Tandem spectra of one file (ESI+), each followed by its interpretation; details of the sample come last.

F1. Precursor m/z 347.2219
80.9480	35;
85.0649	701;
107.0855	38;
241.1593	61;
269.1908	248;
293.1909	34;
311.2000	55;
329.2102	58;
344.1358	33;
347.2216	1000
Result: Likely formula C21H30O4 ([M+H]+, ion C21H31O4+). Class: Steroids and steroid derivatives. Estimated probability 0.96. Eluted at 4.4 min.
Ranked candidates for C21H30O4 [M+H]+: 0.11 CC(=O)C1CCC2C3=CC(=O)C4CC(O)CCC4(C)C3C(O)CC12C; 0.06 CC(=O)C1CCC2C3=CC(=O)C4CC(O)C(O)CC4(C)C3CCC12C; 0.05 CC(=O)C1CCC2C3C(=O)C=C4CC(O)CCC4(C)C3C(O)CC12C; 0.04 CC(=O)C1CCC2C3CC(O)C4=CC(=O)CC(O)C4(C)C3CCC12C; 0.74 not listed
Peak assignments: 347.2216 C21H31O4+ precursor; 329.2102 C21H29O3+ (H2O lost); 311.2000 C21H27O2+ (2 H2O lost); 293.1909 C21H25O+ (3 H2O lost); 269.1908 C19H25O+ (C2H6O3 lost); 241.1593 C17H21O+; 107.0855 C8H11+; 85.0649 C5H9O+

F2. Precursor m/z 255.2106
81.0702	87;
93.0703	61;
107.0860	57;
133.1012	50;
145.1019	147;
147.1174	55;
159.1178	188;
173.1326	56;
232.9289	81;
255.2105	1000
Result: The ion is C19H27+. Estimated probability 1.00. Eluted at 4.5 min.
Ranked candidates for C19H30O2 [M+H-2H2O]+: 0.07 CC12C=CCC1C1C(O)CC3CC(O)CCC3(C)C1CC2; 0.05 CC12C=CC3C(CCC4CC(O)CCC43C)C1CCC2O; 0.03 Cetadiol, CC12CCC3C(CC=C4CC(O)CCC43C)C1CC(O)C2; 0.85 not listed
Peak assignments: 255.2105 C19H27+ precursor; 173.1326 C13H17+ (C6H10 lost); 159.1178 C12H15+ (C7H12 lost); 147.1174 C11H15+; 145.1019 C11H13+; 133.1012 C10H13+; 107.0860 C8H11+; 93.0703 C7H9+; 81.0702 C6H9+

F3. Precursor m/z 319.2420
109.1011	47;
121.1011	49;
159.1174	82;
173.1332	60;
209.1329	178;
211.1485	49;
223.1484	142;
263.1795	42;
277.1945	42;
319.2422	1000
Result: The ion is C24H31+. Estimated probability 0.94. Eluted at 4.5 min.
Peak assignments: 319.2422 C24H31+ precursor; 277.1945 C21H25+ (C3H6 lost); 263.1795 C20H23+ (C4H8 lost); 223.1484 C17H19+ (C7H12 lost); 211.1485 C16H19+; 209.1329 C16H17+; 173.1332 C13H17+; 159.1174 C12H15+; 121.1011 C9H13+; 109.1011 C8H13+

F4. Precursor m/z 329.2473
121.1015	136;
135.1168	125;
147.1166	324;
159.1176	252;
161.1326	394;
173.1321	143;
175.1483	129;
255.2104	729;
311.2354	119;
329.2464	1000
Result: The ion is C22H33O2+. Class: Steroids and steroid derivatives. Estimated probability 1.00. Eluted at 4.5 min.
Peak assignments: 329.2464 C22H33O2+ precursor; 255.2104 C19H27+ (C3H6O2 lost); 175.1483 C13H19+; 173.1321 C13H17+; 161.1326 C12H17+; 159.1176 C12H15+; 147.1166 C11H15+; 135.1168 C10H15+; 121.1015 C9H13+

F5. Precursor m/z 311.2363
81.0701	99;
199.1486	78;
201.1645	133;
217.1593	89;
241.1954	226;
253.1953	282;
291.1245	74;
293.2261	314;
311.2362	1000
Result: The ion is C22H31O+. Estimated probability 0.99. Eluted at 4.5 min.
Peak assignments: 311.2362 C22H31O+ precursor; 293.2261 C22H29+ (H2O lost); 253.1953 C19H25+ (C3H6O lost); 241.1954 C18H25+ (C4H6O lost); 217.1593 C15H21O+ (C7H10 lost); 201.1645 C15H21+; 199.1486 C15H19+; 81.0701 C6H9+

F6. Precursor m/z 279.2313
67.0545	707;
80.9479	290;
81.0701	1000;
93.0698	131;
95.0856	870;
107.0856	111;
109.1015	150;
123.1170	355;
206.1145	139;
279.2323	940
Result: The ion is C18H31O2+. Class: Fatty Acyls. Estimated probability 1.00. Eluted at 4.5 min.
Peak assignments: 279.2323 C18H31O2+ precursor; 123.1170 C9H15+; 109.1015 C8H13+; 107.0856 C8H11+; 95.0856 C7H11+; 93.0698 C7H9+; 81.0701 C6H9+; 67.0545 C5H7+

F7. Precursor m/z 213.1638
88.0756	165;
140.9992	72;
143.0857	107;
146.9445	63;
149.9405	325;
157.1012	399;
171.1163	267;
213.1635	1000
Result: The ion is C16H21+. Estimated probability 0.99. Eluted at 4.5 min.
Ranked candidates for C16H22O [M+H-H2O]+: 0.08 1,1,4a-trimethyl-3,4,9,9a-tetrahydro-2H-fluoren-9-ol, CC1(C)CCCC2(C)c3ccccc3C(O)C12; 0.06 1,4a-dimethyl-2,3,4,9,10,10a-hexahydrophenanthren-1-ol, CC1(O)CCCC2(C)c3ccccc3CCC12; 0.05 2,4a-dimethyl-1,3,4,9,10,10a-hexahydrophenanthren-2-ol, CC1(O)CCC2(C)c3ccccc3CCC2C1; 0.81 not listed
Peak assignments: 213.1635 C16H21+ precursor; 171.1163 C13H15+ (C3H6 lost); 157.1012 C12H13+ (C4H8 lost); 143.0857 C11H11+ (C5H10 lost)

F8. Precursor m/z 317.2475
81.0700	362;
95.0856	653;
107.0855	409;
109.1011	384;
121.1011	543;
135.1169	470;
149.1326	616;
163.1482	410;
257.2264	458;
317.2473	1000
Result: The ion is C21H33O2+. Estimated probability 1.00. Eluted at 4.5 min.
Peak assignments: 317.2473 C21H33O2+ precursor; 257.2264 C19H29+ (C2H4O2 lost); 163.1482 C12H19+; 149.1326 C11H17+; 135.1169 C10H15+; 121.1011 C9H13+; 109.1011 C8H13+; 107.0855 C8H11+; 95.0856 C7H11+; 81.0700 C6H9+

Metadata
Organism: Rattus
Instrument: Q Exactive
Study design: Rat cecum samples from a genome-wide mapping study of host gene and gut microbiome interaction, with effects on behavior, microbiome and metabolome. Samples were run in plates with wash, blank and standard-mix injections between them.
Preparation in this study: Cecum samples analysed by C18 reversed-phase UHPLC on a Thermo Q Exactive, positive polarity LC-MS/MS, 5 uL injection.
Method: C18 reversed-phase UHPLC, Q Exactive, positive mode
Material: cecum
Title: SEED - Rat Cecum
